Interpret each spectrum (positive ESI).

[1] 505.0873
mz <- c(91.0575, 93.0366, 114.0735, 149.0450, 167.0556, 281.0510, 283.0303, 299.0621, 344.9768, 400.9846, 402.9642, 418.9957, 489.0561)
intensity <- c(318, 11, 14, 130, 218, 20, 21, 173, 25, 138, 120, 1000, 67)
Unknown. tR 665 s.

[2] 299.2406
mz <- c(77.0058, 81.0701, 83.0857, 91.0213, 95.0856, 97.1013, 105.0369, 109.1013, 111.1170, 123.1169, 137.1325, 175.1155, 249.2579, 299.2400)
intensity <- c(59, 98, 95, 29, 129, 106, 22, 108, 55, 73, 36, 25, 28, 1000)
Ion C18H35OS+, likely [M+H]+ of C18H34OS; structure open. (p = 0.91). tR 667 s.
Fragment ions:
  77.0058 = C2H5OS+
  81.0701 = C6H9+
  83.0857 = C6H11+
  91.0213 = C3H7OS+
  95.0856 = C7H11+
  97.1013 = C7H13+
  105.0369 = C4H9OS+
  109.1013 = C8H13+
  111.1170 = C8H15+
  123.1169 = C9H15+
  137.1325 = C10H17+
  175.1155 = C9H19OS+
  249.2579 = C18H33+ (loss of H2OS)
  299.2400 = C18H35OS+ precursor

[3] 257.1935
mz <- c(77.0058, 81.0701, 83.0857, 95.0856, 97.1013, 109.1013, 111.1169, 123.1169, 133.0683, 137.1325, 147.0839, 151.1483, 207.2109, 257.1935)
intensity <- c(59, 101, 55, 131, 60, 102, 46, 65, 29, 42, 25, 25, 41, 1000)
Ion C15H29OS+, likely [M+H]+ of C15H28OS; structure open. (p = 0.90). tR 623 s.
Fragment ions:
  77.0058 = C2H5OS+
  81.0701 = C6H9+
  83.0857 = C6H11+
  95.0856 = C7H11+
  97.1013 = C7H13+
  109.1013 = C8H13+
  111.1169 = C8H15+
  123.1169 = C9H15+
  133.0683 = C6H13OS+
  137.1325 = C10H17+
  147.0839 = C7H15OS+
  151.1483 = C11H19+
  207.2109 = C15H27+ (loss of H2OS)
  257.1935 = C15H29OS+ precursor

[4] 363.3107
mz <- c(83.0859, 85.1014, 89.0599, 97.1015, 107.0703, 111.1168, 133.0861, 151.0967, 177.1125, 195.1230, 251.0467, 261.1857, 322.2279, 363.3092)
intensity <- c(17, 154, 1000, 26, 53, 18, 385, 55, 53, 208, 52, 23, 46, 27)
Composition C20H43O5+; not identified further. (p = 1.00). tR 660 s.
Fragment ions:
  85.1014 = C6H13+
  107.0703 = C4H11O3+
  151.0967 = C6H15O4+
  195.1230 = C8H19O5+
  363.3092 = C20H43O5+ precursor

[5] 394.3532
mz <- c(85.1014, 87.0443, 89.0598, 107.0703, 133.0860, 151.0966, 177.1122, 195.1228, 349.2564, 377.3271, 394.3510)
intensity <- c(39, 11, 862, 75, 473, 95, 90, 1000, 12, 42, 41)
Ion C21H48NO5+, likely [M+NH4]+ of C21H44O5; structure open. (p = 0.98). tR 668 s.
Fragment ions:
  107.0703 = C4H11O3+
  151.0966 = C6H15O4+
  195.1228 = C8H19O5+
  377.3271 = C21H45O5+ (loss of NH3)
  394.3510 = C21H48NO5+ precursor
Chance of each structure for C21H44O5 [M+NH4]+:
  2-[2-[2-(2-tridecoxyethoxy)ethoxy]ethoxy]ethanol, CCCCCCCCCCCCCOCCOCCOCCOCCO: 0.13
  2-[2-[2-(2-tridecan-7-yloxyethoxy)ethoxy]ethoxy]ethanol, CCCCCCC(CCCCCC)OCCOCCOCCOCCO: 0.06
  CCCCCCCCCCCC(C)OCCOCCOCCOCCO (in silico): 0.04
  none of these: 0.77

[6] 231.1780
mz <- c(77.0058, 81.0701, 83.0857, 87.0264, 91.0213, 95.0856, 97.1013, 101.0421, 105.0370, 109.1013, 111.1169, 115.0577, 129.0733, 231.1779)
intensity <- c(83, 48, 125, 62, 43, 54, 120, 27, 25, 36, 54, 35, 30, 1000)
Ion C13H27OS+, likely [M+H]+ of C13H26OS; structure open. (p = 0.96). tR 601 s.
Fragment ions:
  77.0058 = C2H5OS+
  81.0701 = C6H9+
  83.0857 = C6H11+
  87.0264 = C4H7S+
  91.0213 = C3H7OS+
  95.0856 = C7H11+
  97.1013 = C7H13+
  101.0421 = C5H9S+
  105.0370 = C4H9OS+
  109.1013 = C8H13+
  111.1169 = C8H15+
  115.0577 = C6H11S+
  129.0733 = C7H13S+
  231.1779 = C13H27OS+ precursor

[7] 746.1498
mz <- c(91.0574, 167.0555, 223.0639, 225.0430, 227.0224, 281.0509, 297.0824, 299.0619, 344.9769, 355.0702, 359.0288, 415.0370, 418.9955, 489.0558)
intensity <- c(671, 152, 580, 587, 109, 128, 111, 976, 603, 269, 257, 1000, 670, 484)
Unknown. tR 689 s.

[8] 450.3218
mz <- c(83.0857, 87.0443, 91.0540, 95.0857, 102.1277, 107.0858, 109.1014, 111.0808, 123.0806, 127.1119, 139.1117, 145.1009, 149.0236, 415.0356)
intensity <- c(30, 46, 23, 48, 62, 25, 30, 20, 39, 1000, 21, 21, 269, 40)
Best ion formula, uncertain: C26H44NO5+. (p = 0.82). tR 670 s.
Fragment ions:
  87.0443 = C4H7O2+
  95.0857 = C7H11+
  127.1119 = C8H15O+
  149.0236 = C8H5O3+

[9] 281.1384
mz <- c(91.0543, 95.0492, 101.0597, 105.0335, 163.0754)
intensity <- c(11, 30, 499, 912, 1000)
Ion C15H21O5+, likely [M+H]+ of C15H20O5; structure open. (p = 0.98). tR 581 s.
Fragment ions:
  101.0597 = C5H9O2+
  105.0335 = C7H5O+
  163.0754 = C10H11O2+

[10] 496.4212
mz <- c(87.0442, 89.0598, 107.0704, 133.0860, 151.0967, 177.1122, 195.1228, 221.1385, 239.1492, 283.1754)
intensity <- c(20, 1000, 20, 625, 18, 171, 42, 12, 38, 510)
Ion C26H58NO7+, likely [M+NH4]+ of C26H54O7; structure open. (p = 0.92). tR 680 s.
Fragment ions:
  195.1228 = C8H19O5+
  283.1754 = C12H27O7+
Chance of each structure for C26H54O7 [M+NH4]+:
  3,6,9,12,15,18-Hexaoxadotriacontan-1-ol, CCCCCCCCCCCCCCOCCOCCOCCOCCOCCOCCO: 0.30
  CCCCCCCCCCCCC(C)OCCOCCOCCOCCOCCOCCO (in silico): 0.07
  none of these: 0.63

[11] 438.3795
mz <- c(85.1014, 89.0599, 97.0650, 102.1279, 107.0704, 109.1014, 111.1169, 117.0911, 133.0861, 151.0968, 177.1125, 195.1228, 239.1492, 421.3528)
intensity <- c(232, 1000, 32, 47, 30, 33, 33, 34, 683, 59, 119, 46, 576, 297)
Ion C23H52NO6+, likely [M+NH4]+ of C23H48O6; structure open. Likely class: Organooxygen compounds. (p = 0.98). tR 664 s.
Fragment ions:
  85.1014 = C6H13+
  151.0968 = C6H15O4+
  195.1228 = C8H19O5+
  239.1492 = C10H23O6+
  421.3528 = C23H49O6+ (loss of NH3)
Chance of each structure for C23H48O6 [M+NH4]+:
  2-[2-[2-[2-(2-tridecoxyethoxy)ethoxy]ethoxy]ethoxy]ethanol, CCCCCCCCCCCCCOCCOCCOCCOCCOCCO: 0.30
  none of these: 0.70

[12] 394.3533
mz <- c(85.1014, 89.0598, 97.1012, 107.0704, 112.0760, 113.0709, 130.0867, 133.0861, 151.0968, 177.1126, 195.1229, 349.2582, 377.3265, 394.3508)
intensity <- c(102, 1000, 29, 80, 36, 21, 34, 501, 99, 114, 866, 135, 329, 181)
Ion C21H48NO5+, likely [M+NH4]+ of C21H44O5; structure open. (p = 0.95). tR 674 s.
Fragment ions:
  85.1014 = C6H13+
  107.0704 = C4H11O3+
  151.0968 = C6H15O4+
  195.1229 = C8H19O5+
  377.3265 = C21H45O5+ (loss of NH3)
  394.3508 = C21H48NO5+ precursor
Chance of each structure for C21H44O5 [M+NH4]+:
  2-[2-[2-(2-tridecoxyethoxy)ethoxy]ethoxy]ethanol, CCCCCCCCCCCCCOCCOCCOCCOCCO: 0.13
  2-[2-[2-(2-tridecan-7-yloxyethoxy)ethoxy]ethoxy]ethanol, CCCCCCC(CCCCCC)OCCOCCOCCOCCO: 0.06
  CCCCCCCCCCCC(C)OCCOCCOCCOCCO (in silico): 0.04
  none of these: 0.77

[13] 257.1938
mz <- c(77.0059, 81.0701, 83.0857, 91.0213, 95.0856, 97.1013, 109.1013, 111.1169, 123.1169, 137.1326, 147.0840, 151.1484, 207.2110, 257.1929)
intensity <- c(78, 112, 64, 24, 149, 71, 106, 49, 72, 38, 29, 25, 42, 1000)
Ion C15H29OS+, likely [M+H]+ of C15H28OS; structure open. (p = 0.90). tR 630 s.
Fragment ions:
  77.0059 = C2H5OS+
  81.0701 = C6H9+
  83.0857 = C6H11+
  91.0213 = C3H7OS+
  95.0856 = C7H11+
  97.1013 = C7H13+
  109.1013 = C8H13+
  111.1169 = C8H15+
  123.1169 = C9H15+
  137.1326 = C10H17+
  147.0840 = C7H15OS+
  151.1484 = C11H19+
  207.2110 = C15H27+ (loss of H2OS)
  257.1929 = C15H29OS+ precursor

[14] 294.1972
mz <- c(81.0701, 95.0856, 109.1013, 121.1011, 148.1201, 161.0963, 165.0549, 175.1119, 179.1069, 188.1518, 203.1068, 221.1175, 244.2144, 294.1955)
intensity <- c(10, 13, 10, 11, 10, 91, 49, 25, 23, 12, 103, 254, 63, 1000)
Not annotated. tR 625 s.

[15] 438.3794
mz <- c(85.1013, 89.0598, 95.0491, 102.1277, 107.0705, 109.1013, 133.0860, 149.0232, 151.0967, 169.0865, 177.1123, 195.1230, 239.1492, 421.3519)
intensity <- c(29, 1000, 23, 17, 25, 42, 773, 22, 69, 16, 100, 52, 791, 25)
Ion C23H52NO6+, likely [M+NH4]+ of C23H48O6; structure open. Likely class: Organooxygen compounds. (p = 0.95). tR 670 s.
Fragment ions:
  109.1013 = C8H13+
  151.0967 = C6H15O4+
  195.1230 = C8H19O5+
  239.1492 = C10H23O6+
Chance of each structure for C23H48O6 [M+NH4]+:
  2-[2-[2-[2-(2-tridecoxyethoxy)ethoxy]ethoxy]ethoxy]ethanol, CCCCCCCCCCCCCOCCOCCOCCOCCOCCO: 0.22
  CCCCCCCCCCCC(C)OCCOCCOCCOCCOCCO (in silico): 0.05
  none of these: 0.73

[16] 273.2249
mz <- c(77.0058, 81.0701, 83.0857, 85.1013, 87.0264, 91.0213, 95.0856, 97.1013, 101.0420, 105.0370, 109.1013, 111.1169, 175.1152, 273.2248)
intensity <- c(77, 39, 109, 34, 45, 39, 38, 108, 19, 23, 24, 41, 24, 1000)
Ion C16H33OS+, likely [M+H]+ of C16H32OS; structure open. (p = 0.90). tR 653 s.
Fragment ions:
  77.0058 = C2H5OS+
  81.0701 = C6H9+
  83.0857 = C6H11+
  85.1013 = C6H13+
  87.0264 = C4H7S+
  91.0213 = C3H7OS+
  95.0856 = C7H11+
  97.1013 = C7H13+
  101.0420 = C5H9S+
  105.0370 = C4H9OS+
  109.1013 = C8H13+
  111.1169 = C8H15+
  175.1152 = C9H19OS+ (loss of C7H14)
  273.2248 = C16H33OS+ precursor

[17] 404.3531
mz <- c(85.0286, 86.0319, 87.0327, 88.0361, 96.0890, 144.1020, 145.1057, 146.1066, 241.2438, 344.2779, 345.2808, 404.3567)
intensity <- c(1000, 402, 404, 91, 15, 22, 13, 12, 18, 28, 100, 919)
Not annotated. tR 604 s.

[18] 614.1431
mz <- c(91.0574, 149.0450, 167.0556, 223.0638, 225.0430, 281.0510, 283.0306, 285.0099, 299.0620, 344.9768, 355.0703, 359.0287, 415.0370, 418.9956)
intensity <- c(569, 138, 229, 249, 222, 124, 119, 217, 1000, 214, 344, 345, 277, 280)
Not annotated. tR 677 s.

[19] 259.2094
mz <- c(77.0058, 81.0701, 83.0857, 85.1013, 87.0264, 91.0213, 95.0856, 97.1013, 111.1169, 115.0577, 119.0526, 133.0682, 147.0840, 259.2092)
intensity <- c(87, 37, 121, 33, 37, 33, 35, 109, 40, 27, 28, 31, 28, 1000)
Ion C15H31OS+, likely [M+H]+ of C15H30OS; structure open. (p = 0.92). tR 635 s.
Fragment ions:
  77.0058 = C2H5OS+
  81.0701 = C6H9+
  83.0857 = C6H11+
  85.1013 = C6H13+
  87.0264 = C4H7S+
  91.0213 = C3H7OS+
  95.0856 = C7H11+
  97.1013 = C7H13+
  111.1169 = C8H15+
  115.0577 = C6H11S+
  119.0526 = C5H11OS+
  133.0682 = C6H13OS+
  147.0840 = C7H15OS+
  259.2092 = C15H31OS+ precursor

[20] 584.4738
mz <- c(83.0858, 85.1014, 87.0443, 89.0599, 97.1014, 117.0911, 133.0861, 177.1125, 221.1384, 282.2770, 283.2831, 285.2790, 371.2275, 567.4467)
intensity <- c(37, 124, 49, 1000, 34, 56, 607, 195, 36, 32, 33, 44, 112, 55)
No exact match. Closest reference: Polidocanol, CCCCCCCCCCCCOCCOCCOCCOCCOCCOCCOCCOCCOCCO ([M+NH4]+ 600.4681), shifted by -15.9949 (-O). Likely C30H62O9, observed as [M+NH4]+. Treat the relationship as a lead only. tR 685 s.
Fragment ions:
  83.0858 = C6H11+
  85.1014 = C6H13+
  87.0443 = C4H7O2+
  89.0599 = C4H9O2+
  97.1014 = C7H13+
  117.0911 = C6H13O2+
  133.0861 = C6H13O3+
  177.1125 = C8H17O4+
  221.1384 = C10H21O5+
  285.2790 = C18H37O2+
  371.2275 = C16H35O9+
  567.4467 = C30H63O9+ (loss of NH3)

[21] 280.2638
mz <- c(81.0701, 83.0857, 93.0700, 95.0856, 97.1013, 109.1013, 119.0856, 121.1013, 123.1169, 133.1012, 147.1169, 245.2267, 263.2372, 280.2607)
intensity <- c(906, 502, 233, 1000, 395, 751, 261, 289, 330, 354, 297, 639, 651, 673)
Composition C18H34NO+; not identified further. (p = 0.99). tR 669 s.
Fragment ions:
  81.0701 = C6H9+
  83.0857 = C6H11+
  93.0700 = C7H9+
  95.0856 = C7H11+
  97.1013 = C7H13+
  109.1013 = C8H13+
  119.0856 = C9H11+
  121.1013 = C9H13+
  123.1169 = C9H15+
  133.1012 = C10H13+
  147.1169 = C11H15+
  245.2267 = C18H29+ (loss of H2O + NH3)
  263.2372 = C18H31O+ (loss of NH3)
  280.2607 = C18H34NO+ precursor

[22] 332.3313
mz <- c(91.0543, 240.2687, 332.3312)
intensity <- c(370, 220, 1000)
Benzyl-dimethyl-tetradecylammonium, CCCCCCCCCCCCCC[N+](C)(C)Cc1ccccc1 or a close isomer (C23H42N, [M]+). Likely class: Benzene and substituted derivatives. (p = 0.97). tR 611 s.
Fragment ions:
  91.0543 = C7H7+
  240.2687 = C16H34N+ (loss of C7H8)
  332.3312 = C23H42N+ precursor
Chance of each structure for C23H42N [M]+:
  Benzyl-dimethyl-tetradecylammonium, CCCCCCCCCCCCCC[N+](C)(C)Cc1ccccc1: 0.97
  none of these: 0.03

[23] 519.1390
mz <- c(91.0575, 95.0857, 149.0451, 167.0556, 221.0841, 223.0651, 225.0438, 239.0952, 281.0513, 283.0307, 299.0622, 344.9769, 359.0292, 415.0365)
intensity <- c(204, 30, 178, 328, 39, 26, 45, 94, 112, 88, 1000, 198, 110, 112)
Unassigned. tR 677 s.

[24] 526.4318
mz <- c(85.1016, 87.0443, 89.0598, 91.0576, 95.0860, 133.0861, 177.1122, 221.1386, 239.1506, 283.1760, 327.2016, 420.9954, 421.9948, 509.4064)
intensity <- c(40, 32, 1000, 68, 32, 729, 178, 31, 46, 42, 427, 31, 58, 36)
Ion C27H60NO8+, likely [M+NH4]+ of C27H56O8; structure open. (p = 0.96). tR 673 s.
Fragment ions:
  283.1760 = C12H27O7+
  327.2016 = C14H31O8+
Chance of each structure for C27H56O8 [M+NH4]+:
  CCCCCCCCCCCCCOCCOCCOCCOCCOCCOCCOCCO: 0.19
  CCCCCCCCCCCC(C)OCCOCCOCCOCCOCCOCCOCCO (in silico): 0.10
  none of these: 0.71

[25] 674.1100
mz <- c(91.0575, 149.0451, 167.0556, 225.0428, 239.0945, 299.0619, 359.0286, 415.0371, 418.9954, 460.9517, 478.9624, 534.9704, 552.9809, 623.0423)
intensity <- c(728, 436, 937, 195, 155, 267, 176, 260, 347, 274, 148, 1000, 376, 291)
No confident match or formula. tR 683 s.

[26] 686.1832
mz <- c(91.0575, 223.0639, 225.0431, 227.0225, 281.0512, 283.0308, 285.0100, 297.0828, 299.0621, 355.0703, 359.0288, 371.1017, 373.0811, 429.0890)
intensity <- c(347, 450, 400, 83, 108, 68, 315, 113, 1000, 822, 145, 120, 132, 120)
Unknown. tR 691 s.

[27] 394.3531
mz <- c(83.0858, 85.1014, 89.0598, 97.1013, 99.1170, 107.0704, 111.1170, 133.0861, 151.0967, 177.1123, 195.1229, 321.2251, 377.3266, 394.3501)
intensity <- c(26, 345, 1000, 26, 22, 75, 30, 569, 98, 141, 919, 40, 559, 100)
Ion C21H48NO5+, likely [M+NH4]+ of C21H44O5; structure open. (p = 0.94). tR 661 s.
Fragment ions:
  85.1014 = C6H13+
  107.0704 = C4H11O3+
  151.0967 = C6H15O4+
  195.1229 = C8H19O5+
  377.3266 = C21H45O5+ (loss of NH3)
  394.3501 = C21H48NO5+ precursor
Chance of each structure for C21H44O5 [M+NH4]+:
  2-[2-[2-(2-tridecoxyethoxy)ethoxy]ethoxy]ethanol, CCCCCCCCCCCCCOCCOCCOCCOCCO: 0.13
  2-[2-[2-(2-tridecan-7-yloxyethoxy)ethoxy]ethoxy]ethanol, CCCCCCC(CCCCCC)OCCOCCOCCOCCO: 0.06
  CCCCCCCCCCCC(C)OCCOCCOCCOCCO (in silico): 0.04
  none of these: 0.77

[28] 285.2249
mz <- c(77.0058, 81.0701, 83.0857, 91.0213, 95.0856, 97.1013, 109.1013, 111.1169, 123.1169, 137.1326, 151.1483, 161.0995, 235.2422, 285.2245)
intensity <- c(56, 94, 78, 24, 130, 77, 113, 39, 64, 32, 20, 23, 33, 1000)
Ion C17H33OS+, likely [M+H]+ of C17H32OS; structure open. (p = 0.91). tR 656 s.
Fragment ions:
  77.0058 = C2H5OS+
  81.0701 = C6H9+
  83.0857 = C6H11+
  91.0213 = C3H7OS+
  95.0856 = C7H11+
  97.1013 = C7H13+
  109.1013 = C8H13+
  111.1169 = C8H15+
  123.1169 = C9H15+
  137.1326 = C10H17+
  151.1483 = C11H19+
  161.0995 = C8H17OS+
  235.2422 = C17H31+ (loss of H2OS)
  285.2245 = C17H33OS+ precursor

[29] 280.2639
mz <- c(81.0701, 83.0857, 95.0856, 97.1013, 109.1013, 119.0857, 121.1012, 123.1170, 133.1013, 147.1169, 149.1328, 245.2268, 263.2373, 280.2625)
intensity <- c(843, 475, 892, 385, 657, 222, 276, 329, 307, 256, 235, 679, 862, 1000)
Composition C18H34NO+; not identified further. Likely class: Fatty Acyls. (p = 0.99). tR 662 s.
Fragment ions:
  81.0701 = C6H9+
  83.0857 = C6H11+
  95.0856 = C7H11+
  97.1013 = C7H13+
  109.1013 = C8H13+
  119.0857 = C9H11+
  121.1012 = C9H13+
  123.1170 = C9H15+
  133.1013 = C10H13+
  147.1169 = C11H15+
  149.1328 = C11H17+
  245.2268 = C18H29+ (loss of H2O + NH3)
  263.2373 = C18H31O+ (loss of NH3)
  280.2625 = C18H34NO+ precursor

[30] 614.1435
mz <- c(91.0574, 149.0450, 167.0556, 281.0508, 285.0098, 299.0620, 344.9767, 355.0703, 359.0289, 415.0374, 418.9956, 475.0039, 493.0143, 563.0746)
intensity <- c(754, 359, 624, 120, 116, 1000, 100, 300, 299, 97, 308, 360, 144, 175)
No annotation. tR 689 s.

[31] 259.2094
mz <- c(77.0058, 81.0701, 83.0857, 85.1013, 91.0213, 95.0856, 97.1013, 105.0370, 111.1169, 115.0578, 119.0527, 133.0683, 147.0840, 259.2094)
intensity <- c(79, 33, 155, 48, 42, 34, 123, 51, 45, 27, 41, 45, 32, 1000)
Ion C15H31OS+, likely [M+H]+ of C15H30OS; structure open. (p = 0.92). tR 629 s.
Fragment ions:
  77.0058 = C2H5OS+
  81.0701 = C6H9+
  83.0857 = C6H11+
  85.1013 = C6H13+
  91.0213 = C3H7OS+
  95.0856 = C7H11+
  97.1013 = C7H13+
  105.0370 = C4H9OS+
  111.1169 = C8H15+
  115.0578 = C6H11S+
  119.0527 = C5H11OS+
  133.0683 = C6H13OS+
  147.0840 = C7H15OS+
  259.2094 = C15H31OS+ precursor

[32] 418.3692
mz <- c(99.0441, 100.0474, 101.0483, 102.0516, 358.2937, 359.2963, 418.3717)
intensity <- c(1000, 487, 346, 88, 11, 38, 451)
Unknown. tR 616 s.

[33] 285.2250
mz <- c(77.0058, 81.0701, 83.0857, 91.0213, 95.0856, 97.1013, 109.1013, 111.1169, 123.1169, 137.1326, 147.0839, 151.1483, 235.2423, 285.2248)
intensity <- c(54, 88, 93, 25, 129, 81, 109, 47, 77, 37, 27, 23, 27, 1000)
Ion C17H33OS+, likely [M+H]+ of C17H32OS; structure open. (p = 0.91). tR 650 s.
Fragment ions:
  77.0058 = C2H5OS+
  81.0701 = C6H9+
  83.0857 = C6H11+
  91.0213 = C3H7OS+
  95.0856 = C7H11+
  97.1013 = C7H13+
  109.1013 = C8H13+
  111.1169 = C8H15+
  123.1169 = C9H15+
  137.1326 = C10H17+
  147.0839 = C7H15OS+
  151.1483 = C11H19+
  235.2423 = C17H31+ (loss of H2OS)
  285.2248 = C17H33OS+ precursor

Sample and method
Source given for the study: environmental samples
MS platform: Q Exactive
Study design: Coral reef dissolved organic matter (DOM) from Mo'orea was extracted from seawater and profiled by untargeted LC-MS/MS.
Material: seawater DOM (PPL extract)
Setting: coral reef, Mo'orea
Method: Q Exactive LC-MS/MS, PPL extract
Study: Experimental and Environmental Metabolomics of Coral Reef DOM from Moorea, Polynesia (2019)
